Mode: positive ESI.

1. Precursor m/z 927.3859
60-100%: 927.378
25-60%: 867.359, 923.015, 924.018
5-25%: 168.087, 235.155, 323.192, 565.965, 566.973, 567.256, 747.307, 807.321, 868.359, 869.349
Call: Not annotated. tR 5.1 min.

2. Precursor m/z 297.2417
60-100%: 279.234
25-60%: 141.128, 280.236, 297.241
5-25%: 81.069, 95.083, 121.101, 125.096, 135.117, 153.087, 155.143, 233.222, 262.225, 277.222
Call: The ion is C18H33O3+. tR 5.5 min.
Fragment ions: m/z 279.234 C18H31O2+ loss of H2O | m/z 155.143 C10H19O+ | m/z 141.128 C9H17O+ | m/z 135.117 C10H15+ | m/z 125.096 C8H13O+ | m/z 121.101 C9H13+ | m/z 81.069 C6H9+

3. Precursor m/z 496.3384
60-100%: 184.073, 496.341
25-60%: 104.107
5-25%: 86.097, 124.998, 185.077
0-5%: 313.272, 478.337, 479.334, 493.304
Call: [M+H]+ of LPC 16:0, C24H50NO7P (rule-based lipid annotation). tR 5.7 min.
Fragment ions: m/z 496.341 C24H51NO7P+ (precursor) | m/z 184.073 C5H15NO4P+ | m/z 104.107 C5H14NO+ | m/z 86.097 C5H12N+

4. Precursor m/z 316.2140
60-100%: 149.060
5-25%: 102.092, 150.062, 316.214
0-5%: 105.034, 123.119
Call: No confident match or formula. tR 1.9 min.

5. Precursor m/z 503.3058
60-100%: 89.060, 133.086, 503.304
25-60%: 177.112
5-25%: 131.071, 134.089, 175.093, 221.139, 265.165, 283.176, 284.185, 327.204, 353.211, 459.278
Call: C22H46O12, [M+H]+: undecaethylene glycol or an isomer (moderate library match). OCCOCCOCCOCCOCCOCCOCCOCCOCCOCCOCCO. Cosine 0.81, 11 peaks. tR 2.6 min.
Fragment ions: m/z 503.304 C22H47O12+ (precursor) | m/z 327.204 C14H31O8+ | m/z 283.176 C12H27O7+ | m/z 265.165 C12H25O6+ | m/z 221.139 C10H21O5+ | m/z 177.112 C8H17O4+ | m/z 133.086 C6H13O3+ | m/z 131.071 C6H11O3+ | m/z 89.060 C4H9O2+

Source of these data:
Organism or sample type: Homo sapiens
Acquired on: maXis
Run details: material: feces
Title: Danone fermentation study
Accession: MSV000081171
